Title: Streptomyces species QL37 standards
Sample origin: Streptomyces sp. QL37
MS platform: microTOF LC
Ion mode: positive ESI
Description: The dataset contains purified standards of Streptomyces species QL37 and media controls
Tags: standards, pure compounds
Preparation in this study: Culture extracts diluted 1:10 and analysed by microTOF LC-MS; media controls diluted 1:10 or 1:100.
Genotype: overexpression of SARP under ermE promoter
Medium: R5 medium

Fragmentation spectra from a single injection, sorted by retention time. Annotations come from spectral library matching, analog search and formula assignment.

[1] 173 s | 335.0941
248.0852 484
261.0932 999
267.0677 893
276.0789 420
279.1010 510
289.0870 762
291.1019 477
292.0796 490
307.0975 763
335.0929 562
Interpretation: The ion is C20H15O5+. Estimated probability 1.00.
Annotated peaks: 261.0932 C18H13O2+ (loss of C2H2O3); 267.0677 C16H11O4+ (loss of C4H4O); 279.1010 C18H15O3+ (loss of C2O2); 289.0870 C19H13O3+ (loss of CH2O2); 291.1019 C19H15O3+ (loss of CO2); 307.0975 C19H15O4+ (loss of CO); 335.0929 C20H15O5+ precursor

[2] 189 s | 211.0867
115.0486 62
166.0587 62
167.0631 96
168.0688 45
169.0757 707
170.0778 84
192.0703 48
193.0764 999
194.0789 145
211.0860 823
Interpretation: [M+H]+, C13H10N2O, c12[nH]c3ccccc3c1ccnc2C(C)=O, 1-acetyl beta carboline [level 2] No standard was run, so an isomer is possible. (Harmala alkaloids).
Annotated peaks: 169.0757 C11H9N2+ (loss of C2H2O); 193.0764 C13H9N2+ (loss of H2O); 211.0860 C13H11N2O+ precursor

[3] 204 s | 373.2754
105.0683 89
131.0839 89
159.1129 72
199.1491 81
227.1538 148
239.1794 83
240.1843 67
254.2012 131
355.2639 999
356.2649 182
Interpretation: The ion is C24H37O3+. Class: Steroids and steroid derivatives. Estimated probability 0.97.
Annotated peaks: 105.0683 C8H9+; 131.0839 C10H11+; 199.1491 C15H19+; 239.1794 C18H23+; 355.2639 C24H35O2+ (loss of H2O)

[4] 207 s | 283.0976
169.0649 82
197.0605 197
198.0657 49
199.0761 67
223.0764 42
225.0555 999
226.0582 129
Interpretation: Ion C17H15O4+, likely [M+H]+ of C17H14O4; structure open. Estimated probability 0.92.
Annotated peaks: 169.0649 C12H9O+; 197.0605 C13H9O2+ (loss of C4H6O2); 199.0761 C13H11O2+ (loss of C4H4O2); 223.0764 C15H11O2+ (loss of C2H4O2); 225.0555 C14H9O3+ (loss of C3H6O)

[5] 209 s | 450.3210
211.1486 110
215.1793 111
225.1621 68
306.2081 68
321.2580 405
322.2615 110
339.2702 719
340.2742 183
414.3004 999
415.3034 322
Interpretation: Ion formula probably C26H44NO5+. Another ion of the same compound would help confirm this. Estimated probability 0.83.
Annotated peaks: 211.1486 C16H19+; 215.1793 C16H23+; 225.1621 C17H21+; 306.2081 C18H28NO3+; 321.2580 C24H33+; 339.2702 C24H35O+; 414.3004 C26H40NO3+ (loss of 2 H2O)

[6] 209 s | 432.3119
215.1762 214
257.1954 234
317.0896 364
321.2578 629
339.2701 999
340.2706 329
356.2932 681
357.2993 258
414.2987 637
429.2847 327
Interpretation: The ion is C26H42NO4+. Estimated probability 0.98.
Annotated peaks: 321.2578 C24H33+; 339.2701 C24H35O+ (loss of C2H7NO3); 356.2932 C24H38NO+ (loss of C2H4O3); 414.2987 C26H40NO3+ (loss of H2O)

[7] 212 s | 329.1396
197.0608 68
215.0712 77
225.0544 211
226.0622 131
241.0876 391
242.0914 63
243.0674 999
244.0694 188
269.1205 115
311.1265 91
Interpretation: Formula C19H20O5, ion [M+H]+. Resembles Metamycin A (CC(=O)C1c2cc3cccc(O)c3c(O)c2C(=O)CC1(O)C(C)C) but not peak for peak; possibly an isomer. Class: Benzenoids / Naphthalenes.
Annotated peaks: 215.0712 C13H11O3+; 225.0544 C14H9O3+; 241.0876 C15H13O3+ (loss of C4H8O2); 243.0674 C14H11O4+ (loss of C5H10O); 311.1265 C19H19O4+ (loss of H2O)

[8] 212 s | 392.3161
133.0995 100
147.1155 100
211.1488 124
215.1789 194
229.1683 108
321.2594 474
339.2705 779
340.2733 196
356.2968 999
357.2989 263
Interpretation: Ion formula probably C24H42NO3+. Estimated probability 0.70.
Annotated peaks: 133.0995 C10H13+; 147.1155 C11H15+; 211.1488 C16H19+; 215.1789 C16H23+; 321.2594 C24H33+ (loss of H9NO3); 339.2705 C24H35O+ (loss of 2 H2O + NH3); 356.2968 C24H38NO+ (loss of 2 H2O)

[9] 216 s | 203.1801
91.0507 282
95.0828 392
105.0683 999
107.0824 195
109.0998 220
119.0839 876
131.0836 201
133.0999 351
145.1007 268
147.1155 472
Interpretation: The ion is C15H23+. Estimated probability 1.00.
Annotated peaks: 105.0683 C8H9+ (loss of C7H14); 109.0998 C8H13+ (loss of C7H10); 119.0839 C9H11+ (loss of C6H12); 131.0836 C10H11+ (loss of C5H12); 133.0999 C10H13+ (loss of C5H10); 145.1007 C11H13+ (loss of C4H10); 147.1155 C11H15+ (loss of C4H8)

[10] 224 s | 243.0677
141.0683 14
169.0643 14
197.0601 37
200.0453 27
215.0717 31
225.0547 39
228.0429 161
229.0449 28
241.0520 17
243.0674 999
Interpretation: Ion C14H11O4+, likely [M+H]+ of C14H10O4; structure open. Estimated probability 0.96.
Annotated peaks: 141.0683 C11H9+; 169.0643 C12H9O+ (loss of C2H2O3); 197.0601 C13H9O2+ (loss of CH2O2); 215.0717 C13H11O3+ (loss of CO); 225.0547 C14H9O3+ (loss of H2O); 243.0674 C14H11O4+ precursor

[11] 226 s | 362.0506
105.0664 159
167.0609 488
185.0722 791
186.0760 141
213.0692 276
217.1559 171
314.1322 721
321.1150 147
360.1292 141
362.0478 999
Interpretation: Unassigned.

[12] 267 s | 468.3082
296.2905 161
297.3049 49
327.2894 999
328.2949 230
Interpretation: LPE 17:0, C22H46NO7P, [M+H]+; lysophosphatidylethanolamine by its class-specific fragments. Branching and the place of the chain on the backbone are not determined.
Annotated peaks: 327.2894 C20H39O3+

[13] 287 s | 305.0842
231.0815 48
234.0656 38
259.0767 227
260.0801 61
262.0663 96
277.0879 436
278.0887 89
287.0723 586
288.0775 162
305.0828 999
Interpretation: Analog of Tetrangomycin (CC1(O)CC(=O)c2c(ccc3c2C(=O)c2cccc(O)c2C3=O)C1); mass difference -18.0106, -H2O. Ion formula C19H13O4+. Most simply water lost: an anhydro form, or an in-source dehydration ion of the same compound, position undetermined. The formula is firmer than the structure.
Annotated peaks: 231.0815 C17H11O+ (loss of C2H2O3); 259.0767 C18H11O2+ (loss of CH2O2); 277.0879 C18H13O3+ (loss of CO); 287.0723 C19H11O3+ (loss of H2O); 305.0828 C19H13O4+ precursor

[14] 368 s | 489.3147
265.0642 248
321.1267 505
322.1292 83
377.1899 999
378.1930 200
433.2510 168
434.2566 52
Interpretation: Ion C29H46O4P+, likely [M+H]+ of C29H45O4P; structure open. Class: Organic phosphoric acids and derivatives. Estimated probability 0.96.
Annotated peaks: 321.1267 C17H22O4P+; 377.1899 C21H30O4P+; 433.2510 C25H38O4P+ (loss of C4H8)
Candidates for C29H45O4P [M+H]+, with the chance of each: bis(2,4-ditert-butylphenyl) methyl phosphate, COP(=O)(Oc1ccc(C(C)(C)C)cc1C(C)(C)C)Oc1ccc(C(C)(C)C)cc1C(C)(C)C, p=0.30; Cc1cc(C(C)(C)C)c(OP(=O)(O)Oc2ccc(C(C)(C)C)cc2C(C)(C)C)c(C(C)(C)C)c1 (in silico), p=0.08; other, p=0.62
